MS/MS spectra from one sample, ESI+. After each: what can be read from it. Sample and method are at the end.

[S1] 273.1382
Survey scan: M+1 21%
180.0815 ... 100 (C13H10N+ loss of C6H7N)
167.0734 ... 55 (C12H9N+•)
273.1398 ... 31 (C19H17N2+ (precursor))
55.9593 ... 27
Assignment: Ion formula C19H17N2+; adduct and structure open. (p = 0.94). Retention time: 124 s. Collision energy 50.
Structure candidates for C19H16N2 [M+H]+, most likely first: N,N'-diphenylbenzenecarboximidamide, c1ccc(N=C(Nc2ccccc2)c2ccccc2)cc1: 28% | N-(benzhydrylideneamino)aniline, c1ccc(NN=C(c2ccccc2)c2ccccc2)cc1: 5% | 1,3-diphenyl-2H-benzimidazole, c1ccc(N2CN(c3ccccc3)c3ccccc32)cc1: 4% | other: 63%

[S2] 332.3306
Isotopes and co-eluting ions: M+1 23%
91.0541 ... 100 (C7H7+)
332.3310 ... 81 (C23H42N+ (precursor))
58.0651 ... 41 (C3H8N+)
240.2686 ... 24 (C16H34N+ loss of C7H8)
Assignment: [M]+ of C23H42N: Benzyl-dimethyl-tetradecylammonium, CCCCCCCCCCCCCC[N+](C)(C)Cc1ccccc1, or an isomer much like it. (p = 0.97). Retention time: 124 s. Collision energy 50.
Structure candidates for C23H42N [M]+, most likely first: Benzyl-dimethyl-tetradecylammonium, CCCCCCCCCCCCCC[N+](C)(C)Cc1ccccc1: 97% | other: 3%

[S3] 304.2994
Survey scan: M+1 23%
91.0542 ... 100 (C7H7+)
304.2998 ... 54 (C21H38N+ (precursor))
58.0651 ... 39 (C3H8N+)
212.2372 ... 24 (C14H30N+ loss of C7H8)
Assignment: [M]+ of C21H38N: Benzododecinium, CCCCCCCCCCCC[N+](C)(C)Cc1ccccc1, or an isomer much like it. (p = 0.97). Retention time: 124 s. Collision energy 50.
Structure candidates for C21H38N [M]+, most likely first: Benzododecinium, CCCCCCCCCCCC[N+](C)(C)Cc1ccccc1: 97% | other: 3%

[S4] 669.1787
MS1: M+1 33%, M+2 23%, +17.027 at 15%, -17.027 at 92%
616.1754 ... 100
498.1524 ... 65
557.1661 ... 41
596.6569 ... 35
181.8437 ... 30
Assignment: No annotation. Retention time: 124 s. Collision energy 50.

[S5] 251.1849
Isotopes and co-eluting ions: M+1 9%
59.0493 ... 100 (C3H7O+)
189.1478 ... 35 (C10H21O3+ loss of C2H6O2)
160.0099 ... 33
157.0085 ... 31
Assignment: Ion formula C12H27O5+; adduct and structure open. (p = 0.94). Retention time: 125 s. Collision energy 50.
Structure candidates for C12H26O5 [M+H]+, most likely first: Tetrapropylene glycol, CC(O)COC(C)COC(C)COC(C)CO: 37% | other: 63%

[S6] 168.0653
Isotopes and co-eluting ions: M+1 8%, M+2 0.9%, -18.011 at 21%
150.0549 ... 100 (C8H8NO2+ loss of H2O)
168.0657 ... 18 (C8H10NO3+ (precursor))
122.0601 ... 14 (C7H8NO+ loss of CH2O2)
94.0652 ... 14 (C6H8N+ loss of C2H2O3)
67.0540 ... 7 (C5H7+)
106.0650 ... 2
Assignment: Ion C8H10NO3+, likely [M+H]+ of C8H9NO3; structure open. Class: Pyridines and derivatives. (p = 1.00). Retention time: 125 s. Collision energy 50.
Structure candidates for C8H9NO3 [M+H]+, most likely first: Pyridoxal, Cc1ncc(CO)c(C=O)c1O: 15% | other: 85%

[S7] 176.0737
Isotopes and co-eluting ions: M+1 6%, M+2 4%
72.0810 ... 100 (C4H10N+)
87.0263 ... 67 (C4H7S+ loss of C3H7NO2)
54.0272 ... 31
55.0544 ... 30 (C4H7+)
58.9953 ... 27 (C2H3S+)
Assignment: Ion C7H14NO2S+, likely [M+H]+ of C7H13NO2S; structure open. (p = 0.98). Retention time: 125 s. Collision energy 50.
Structure candidates for C7H13NO2S [M+H]+, most likely first: 5,6-dimethylthiomorpholine-3-carboxylic acid, CC1NC(C(=O)O)CSC1C: 12% | 2,5,5-trimethylthiazolidine-4-carboxylic acid, CC1NC(C(=O)O)C(C)(C)S1: 9% | 2-propyl-1,3-thiazolidine-4-carboxylic acid, CCCC1NC(C(=O)O)CS1: 5% | 2-propan-2-yl-1,3-thiazolidine-4-carboxylic acid, CC(C)C1NC(C(=O)O)CS1: 3% | other: 71%

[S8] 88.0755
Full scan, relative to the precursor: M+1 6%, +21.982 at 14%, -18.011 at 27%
88.0756 ... 100 (C4H10NO+ (precursor))
70.0653 ... 34 (C4H8N+ loss of H2O)
43.0179 ... 21 (C2H3O+ loss of C2H7N)
71.0490 ... 11 (C4H7O+ loss of NH3)
Assignment: Ion C4H10NO+, likely [M+H]+ of C4H9NO; structure open. (p = 0.95). Retention time: 125 s. Collision energy 50.
Structure candidates for C4H9NO [M+H]+, most likely first: 3-aminobutan-2-one, CC(=O)C(C)N: 12% | 4-iminobutan-2-ol, CC(O)CC=N: 3% | other: 85%

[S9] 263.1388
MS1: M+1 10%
60.0807 ... 100 (C3H10N+)
132.0444 ... 81 (C8H6NO+)
130.0648 ... 56 (C9H8N+)
158.0599 ... 54 (C10H8NO+)
204.0667 ... 50
263.1401 ... 40 (C14H19N2O3+ (precursor))
176.0714 ... 36 (C10H10NO2+ loss of C4H9NO)
Assignment: Ion formula C14H19N2O3+; adduct and structure open. (p = 1.00). Retention time: 125 s. Collision energy 50.
Structure candidates for C14H18N2O3 [M]+, most likely first: C[N+](C)(C)C(Cc1c[nH]c2ccc(O)cc12)C(=O)[O-]: 30% | other: 70%

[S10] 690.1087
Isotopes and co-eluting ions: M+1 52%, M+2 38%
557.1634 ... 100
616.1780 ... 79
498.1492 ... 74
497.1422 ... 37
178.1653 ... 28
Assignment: No annotation. Retention time: 125 s. Collision energy 50.

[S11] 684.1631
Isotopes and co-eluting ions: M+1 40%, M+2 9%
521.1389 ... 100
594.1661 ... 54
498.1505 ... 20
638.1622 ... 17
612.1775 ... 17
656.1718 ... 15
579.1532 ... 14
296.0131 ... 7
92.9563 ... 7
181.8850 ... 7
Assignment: No confident match or formula. Retention time: 126 s. Collision energy 50.

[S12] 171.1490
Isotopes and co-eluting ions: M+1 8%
72.0445 ... 100 (C3H6NO+ loss of C6H13N)
46.0651 ... 75 (C2H8N+)
89.0710 ... 74 (C3H9N2O+ loss of C6H10)
55.0543 ... 38 (C4H7+)
153.0746 ... 28
171.1505 ... 24 (C9H19N2O+ (precursor))
83.0858 ... 21 (C6H11+ loss of C3H8N2O)
Assignment: [M+H]+ of C9H18N2O: 3-Cyclohexyl-1,1-dimethylurea, CN(C)C(=O)NC1CCCCC1. (p = 0.92). Retention time: 126 s. Collision energy 50.
Structure candidates for C9H18N2O [M+H]+, most likely first: 3-Cyclohexyl-1,1-dimethylurea, CN(C)C(=O)NC1CCCCC1: 92% | other: 8%

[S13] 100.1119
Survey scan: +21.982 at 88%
100.1118 ... 100 (C6H14N+ (precursor))
83.0856 ... 46 (C6H11+ loss of NH3)
55.0542 ... 29 (C4H7+ loss of C2H7N)
41.9128 ... 18
47.9650 ... 16
Assignment: Ion formula C6H14N+; adduct and structure open. (p = 1.00). Retention time: 126 s. Collision energy 50.

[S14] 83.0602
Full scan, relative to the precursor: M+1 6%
42.0338 ... 100 (C2H4N+ loss of C2H3N)
83.0602 ... 23 (C4H7N2+ (precursor))
66.8829 ... 3
40.0492 ... 2
Assignment: Ion formula C4H7N2+; adduct and structure open. (p = 1.00). Retention time: 127 s. Collision energy 50.

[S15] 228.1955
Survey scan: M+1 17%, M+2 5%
95.0855 ... 100 (C7H11+)
81.0699 ... 78 (C6H9+)
83.0851 ... 70 (C6H11+)
109.1008 ... 62 (C8H13+)
67.0544 ... 62 (C5H7+)
55.0539 ... 55 (C4H7+)
60.0808 ... 50 (C3H10N+)
67.0955 ... 49
122.8901 ... 47
112.8538 ... 47
Assignment: Ion formula C13H26NO2+; adduct and structure open. (p = 1.00). Retention time: 128 s. Collision energy 50.

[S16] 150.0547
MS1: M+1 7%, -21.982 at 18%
150.0546 ... 100 (C8H8NO2+ (precursor))
94.0651 ... 62 (C6H8N+ loss of C2O2)
67.0541 ... 33 (C5H7+ loss of C3HNO2)
122.0604 ... 30 (C7H8NO+ loss of CO)
106.0653 ... 13 (C7H8N+ loss of CO2)
53.0384 ... 10 (C4H5+ loss of C4H3NO2)
117.8421 ... 8
Assignment: Ion formula C8H8NO2+; adduct and structure open. (p = 1.00). Retention time: 128 s. Collision energy 50.

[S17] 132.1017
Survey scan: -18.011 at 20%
86.0963 ... 100 (C5H12N+ loss of CH2O2)
44.0495 ... 12 (C2H6N+ loss of C4H8O2)
78.9646 ... 7
74.9736 ... 7
Assignment: Ion C6H14NO2+, likely [M+H]+ of C6H13NO2; structure open. (p = 0.93). Retention time: 128 s. Collision energy 50.
Structure candidates for C6H13NO2 [M+H]+, most likely first: Leucine, CC(C)CC(N)C(=O)O: 34% | other: 66%

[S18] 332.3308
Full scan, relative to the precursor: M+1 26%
91.0542 ... 100 (C7H7+)
332.3311 ... 77 (C23H42N+ (precursor))
58.0651 ... 40 (C3H8N+)
240.2688 ... 25 (C16H34N+ loss of C7H8)
Assignment: [M]+ of C23H42N: Benzyl-dimethyl-tetradecylammonium, CCCCCCCCCCCCCC[N+](C)(C)Cc1ccccc1, or an isomer much like it. (p = 0.97). Retention time: 129 s. Collision energy 50.
Structure candidates for C23H42N [M]+, most likely first: Benzyl-dimethyl-tetradecylammonium, CCCCCCCCCCCCCC[N+](C)(C)Cc1ccccc1: 97% | other: 3%

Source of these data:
Mass spectrometer: Thermo Orbitrap Exploris 240
Sample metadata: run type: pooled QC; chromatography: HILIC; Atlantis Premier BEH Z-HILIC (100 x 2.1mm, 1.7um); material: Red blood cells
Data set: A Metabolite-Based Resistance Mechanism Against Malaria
